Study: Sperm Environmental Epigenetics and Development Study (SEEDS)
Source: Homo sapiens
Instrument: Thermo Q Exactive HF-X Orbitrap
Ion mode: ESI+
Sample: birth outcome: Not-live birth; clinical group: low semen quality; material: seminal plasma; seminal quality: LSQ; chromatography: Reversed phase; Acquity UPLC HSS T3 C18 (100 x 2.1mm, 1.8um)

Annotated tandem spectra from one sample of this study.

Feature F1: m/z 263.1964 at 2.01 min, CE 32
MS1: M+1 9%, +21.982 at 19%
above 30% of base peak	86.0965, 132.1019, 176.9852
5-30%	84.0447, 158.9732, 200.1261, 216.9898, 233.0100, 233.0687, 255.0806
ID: Composition C12H27N2O4+; not identified further. (p = 1.00).
Peaks: 132.1019 C6H14NO2+ | 86.0965 C5H12N+ | 84.0447 C4H6NO+

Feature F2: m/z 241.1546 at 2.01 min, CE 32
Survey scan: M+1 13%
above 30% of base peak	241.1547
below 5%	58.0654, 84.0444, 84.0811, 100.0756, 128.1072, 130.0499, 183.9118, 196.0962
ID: Composition C12H21N2O3+; not identified further. (p = 0.98).
Peaks: 241.1547 C12H21N2O3+ precursor | 196.0962 C10H14NO3+ loss of C2H7N | 130.0499 C5H8NO3+ | 128.1072 C7H14NO+ | 100.0756 C5H10NO+ | 84.0811 C5H10N+ | 84.0444 C4H6NO+ | 58.0654 C3H8N+

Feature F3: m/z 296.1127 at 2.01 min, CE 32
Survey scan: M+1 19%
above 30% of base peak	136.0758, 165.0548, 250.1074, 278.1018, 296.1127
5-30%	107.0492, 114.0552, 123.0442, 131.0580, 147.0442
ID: Composition C14H18NO6+; not identified further. Class: Carboxylic acids and derivatives. (p = 0.99).
Peaks: 296.1127 C14H18NO6+ precursor | 278.1018 C14H16NO5+ loss of H2O | 250.1074 C13H16NO4+ loss of CH2O2 | 165.0548 C9H9O3+ | 147.0442 C9H7O2+ | 136.0758 C8H10NO+ | 123.0442 C7H7O2+ | 114.0552 C5H8NO2+ | 107.0492 C7H7O+

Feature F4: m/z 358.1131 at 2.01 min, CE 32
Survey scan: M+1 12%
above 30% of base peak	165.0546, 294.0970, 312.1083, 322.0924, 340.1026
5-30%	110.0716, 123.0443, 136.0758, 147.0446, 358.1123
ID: Ion C15H20NO9+, likely [M+H]+ of C15H19NO9; structure open. Class: Carboxylic acids and derivatives. (p = 0.97).
Peaks: 358.1123 C15H20NO9+ precursor | 340.1026 C15H18NO8+ loss of H2O | 322.0924 C15H16NO7+ loss of 2 H2O | 312.1083 C14H18NO7+ loss of CH2O2 | 294.0970 C14H16NO6+ loss of CH2O2 + H2O | 165.0546 C9H9O3+ | 147.0446 C9H7O2+ | 136.0758 C8H10NO+ | 123.0443 C7H7O2+
Chance of each structure for C15H19NO9 [M+H]+: 0.16 O=C(O)C(Cc1ccc(O)cc1)NC(=O)C1OC(O)C(O)C(O)C1O (in silico) | 0.84 something else

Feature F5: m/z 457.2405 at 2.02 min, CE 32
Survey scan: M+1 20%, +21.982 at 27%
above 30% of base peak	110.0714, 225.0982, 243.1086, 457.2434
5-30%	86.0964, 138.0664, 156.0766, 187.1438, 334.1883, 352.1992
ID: Ion C19H33N6O7+, likely [M+H]+ of C19H32N6O7; structure open. (p = 1.00).
Peaks: 457.2434 C19H33N6O7+ precursor | 352.1992 C16H26N5O4+ | 334.1883 C16H24N5O3+ | 243.1086 C9H15N4O4+ | 225.0982 C9H13N4O3+ | 187.1438 C9H19N2O2+ | 156.0766 C6H10N3O2+ | 138.0664 C6H8N3O+ | 110.0714 C5H8N3+ | 86.0964 C5H12N+
Chance of each structure for C19H32N6O7 [M+H]+: 0.09 CCC(C)C(NC(=O)C(N)C(C)O)C(=O)NC(Cc1cnc[nH]1)C(=O)NC(CO)C(=O)O (in silico) | 0.05 CC(C)CC(NC(=O)C(N)C(C)O)C(=O)NC(Cc1cnc[nH]1)C(=O)NC(CO)C(=O)O (in silico) | 0.86 something else
